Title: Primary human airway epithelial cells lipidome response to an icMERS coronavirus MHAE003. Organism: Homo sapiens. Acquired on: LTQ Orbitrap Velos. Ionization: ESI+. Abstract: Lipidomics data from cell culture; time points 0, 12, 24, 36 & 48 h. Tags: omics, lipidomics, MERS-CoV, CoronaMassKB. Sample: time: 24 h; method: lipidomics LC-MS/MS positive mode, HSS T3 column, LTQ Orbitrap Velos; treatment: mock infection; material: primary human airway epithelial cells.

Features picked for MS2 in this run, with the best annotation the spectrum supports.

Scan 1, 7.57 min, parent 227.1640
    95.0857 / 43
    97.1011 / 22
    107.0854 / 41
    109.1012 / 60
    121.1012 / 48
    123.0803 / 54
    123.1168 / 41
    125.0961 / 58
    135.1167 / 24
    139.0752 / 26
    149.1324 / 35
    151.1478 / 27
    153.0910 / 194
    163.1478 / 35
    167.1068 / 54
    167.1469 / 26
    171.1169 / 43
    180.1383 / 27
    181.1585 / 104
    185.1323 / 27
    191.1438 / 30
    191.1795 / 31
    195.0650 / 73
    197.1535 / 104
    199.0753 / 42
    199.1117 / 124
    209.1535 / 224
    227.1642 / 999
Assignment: Ion C13H23O3+, likely [M+H]+ of C13H22O3; structure open. (p = 0.92)

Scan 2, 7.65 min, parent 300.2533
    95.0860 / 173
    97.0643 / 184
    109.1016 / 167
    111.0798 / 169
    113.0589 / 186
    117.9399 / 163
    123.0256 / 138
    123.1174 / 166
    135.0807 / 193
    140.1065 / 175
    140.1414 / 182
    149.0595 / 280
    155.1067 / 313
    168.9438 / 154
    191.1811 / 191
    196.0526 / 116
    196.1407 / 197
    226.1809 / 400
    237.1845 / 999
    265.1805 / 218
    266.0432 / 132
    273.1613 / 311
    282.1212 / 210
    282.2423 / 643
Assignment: Ion C17H34NO3+, likely [M+H]+ of C17H33NO3; structure open. (p = 0.90)

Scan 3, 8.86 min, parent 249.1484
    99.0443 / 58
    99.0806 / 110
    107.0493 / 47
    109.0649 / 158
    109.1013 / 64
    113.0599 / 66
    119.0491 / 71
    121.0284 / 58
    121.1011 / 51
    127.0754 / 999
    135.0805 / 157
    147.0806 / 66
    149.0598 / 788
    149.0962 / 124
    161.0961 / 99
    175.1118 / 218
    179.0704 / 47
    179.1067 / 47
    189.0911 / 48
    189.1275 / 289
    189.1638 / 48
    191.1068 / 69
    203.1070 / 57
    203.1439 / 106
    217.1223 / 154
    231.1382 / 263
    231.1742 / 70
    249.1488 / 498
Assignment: Ion formula C15H21O3+; adduct and structure open. (p = 0.92)

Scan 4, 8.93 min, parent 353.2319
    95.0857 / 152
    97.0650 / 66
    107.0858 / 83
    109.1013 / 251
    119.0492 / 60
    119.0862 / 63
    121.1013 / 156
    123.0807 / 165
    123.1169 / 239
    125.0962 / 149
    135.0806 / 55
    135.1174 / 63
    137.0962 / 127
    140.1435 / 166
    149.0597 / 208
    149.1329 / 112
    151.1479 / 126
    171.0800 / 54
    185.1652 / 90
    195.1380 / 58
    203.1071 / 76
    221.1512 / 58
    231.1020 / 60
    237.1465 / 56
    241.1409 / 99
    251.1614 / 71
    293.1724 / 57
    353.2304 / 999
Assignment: Ion formula C20H33O5+; adduct and structure open. (p = 0.97)

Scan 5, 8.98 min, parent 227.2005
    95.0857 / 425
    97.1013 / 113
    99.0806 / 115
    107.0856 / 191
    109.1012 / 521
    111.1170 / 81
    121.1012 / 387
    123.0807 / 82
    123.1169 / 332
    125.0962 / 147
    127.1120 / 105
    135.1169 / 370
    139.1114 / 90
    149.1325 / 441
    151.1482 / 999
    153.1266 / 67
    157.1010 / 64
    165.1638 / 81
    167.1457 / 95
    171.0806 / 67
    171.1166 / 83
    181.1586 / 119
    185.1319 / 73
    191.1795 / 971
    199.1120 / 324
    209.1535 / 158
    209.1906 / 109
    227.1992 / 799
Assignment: Ion C14H27O2+, likely [M+H]+ of C14H26O2; structure open. (p = 0.99)

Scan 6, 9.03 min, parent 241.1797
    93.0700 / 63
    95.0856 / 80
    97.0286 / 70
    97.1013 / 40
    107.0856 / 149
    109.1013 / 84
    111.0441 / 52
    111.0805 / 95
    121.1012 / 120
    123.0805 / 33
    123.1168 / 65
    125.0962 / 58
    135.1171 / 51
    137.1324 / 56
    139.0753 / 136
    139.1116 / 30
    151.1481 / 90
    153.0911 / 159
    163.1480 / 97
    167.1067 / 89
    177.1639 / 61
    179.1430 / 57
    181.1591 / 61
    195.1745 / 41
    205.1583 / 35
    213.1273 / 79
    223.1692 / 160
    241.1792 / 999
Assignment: Ion formula C14H25O3+; adduct and structure open. (p = 1.00)

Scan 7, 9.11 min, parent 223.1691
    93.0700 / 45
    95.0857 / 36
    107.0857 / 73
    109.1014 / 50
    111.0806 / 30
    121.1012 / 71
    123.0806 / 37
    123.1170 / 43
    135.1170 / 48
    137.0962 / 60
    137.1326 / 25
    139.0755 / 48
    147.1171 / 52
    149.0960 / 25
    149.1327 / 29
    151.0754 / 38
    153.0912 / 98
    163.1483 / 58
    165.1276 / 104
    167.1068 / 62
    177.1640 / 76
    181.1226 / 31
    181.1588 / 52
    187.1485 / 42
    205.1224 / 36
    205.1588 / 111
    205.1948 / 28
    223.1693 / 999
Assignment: Ion formula C14H23O2+; adduct and structure open. (p = 1.00)

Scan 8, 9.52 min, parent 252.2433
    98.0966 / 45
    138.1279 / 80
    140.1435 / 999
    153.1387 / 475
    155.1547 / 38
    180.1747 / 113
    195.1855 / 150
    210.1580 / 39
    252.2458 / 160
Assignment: Ion C15H30N3+, likely [M+H]+ of C15H29N3; structure open. (p = 0.96)

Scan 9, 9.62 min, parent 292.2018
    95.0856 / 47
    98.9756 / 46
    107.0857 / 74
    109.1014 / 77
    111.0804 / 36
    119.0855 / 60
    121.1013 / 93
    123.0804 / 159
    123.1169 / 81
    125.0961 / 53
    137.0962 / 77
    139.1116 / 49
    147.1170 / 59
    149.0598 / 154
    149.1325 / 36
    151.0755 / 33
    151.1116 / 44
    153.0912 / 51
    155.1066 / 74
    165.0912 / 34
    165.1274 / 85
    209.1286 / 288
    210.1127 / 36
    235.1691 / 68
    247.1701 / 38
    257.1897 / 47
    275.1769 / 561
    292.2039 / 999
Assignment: Level 4: C16H25N3O2 | [M+H]+.

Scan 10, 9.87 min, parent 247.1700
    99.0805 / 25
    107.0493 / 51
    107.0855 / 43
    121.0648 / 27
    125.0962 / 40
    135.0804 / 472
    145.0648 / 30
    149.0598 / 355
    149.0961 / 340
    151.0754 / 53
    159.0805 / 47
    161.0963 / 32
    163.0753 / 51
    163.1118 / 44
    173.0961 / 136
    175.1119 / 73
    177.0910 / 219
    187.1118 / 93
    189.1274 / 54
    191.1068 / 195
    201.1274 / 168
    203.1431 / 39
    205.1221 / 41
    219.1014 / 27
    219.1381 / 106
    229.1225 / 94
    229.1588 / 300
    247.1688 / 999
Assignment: Ion formula C16H23O2+; adduct and structure open. (p = 1.00)

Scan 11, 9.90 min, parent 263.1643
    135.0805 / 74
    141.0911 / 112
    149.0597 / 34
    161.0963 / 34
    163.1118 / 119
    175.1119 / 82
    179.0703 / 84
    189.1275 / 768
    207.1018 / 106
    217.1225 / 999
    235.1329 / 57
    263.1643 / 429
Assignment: Ion formula C16H23O3+; adduct and structure open. (p = 1.00)

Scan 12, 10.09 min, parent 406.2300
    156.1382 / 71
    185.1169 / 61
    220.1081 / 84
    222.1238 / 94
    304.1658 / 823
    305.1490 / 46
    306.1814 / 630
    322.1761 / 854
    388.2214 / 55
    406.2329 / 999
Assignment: Ion C21H32N3O5+, likely [M+H]+ of C21H31N3O5; structure open. (p = 0.91)
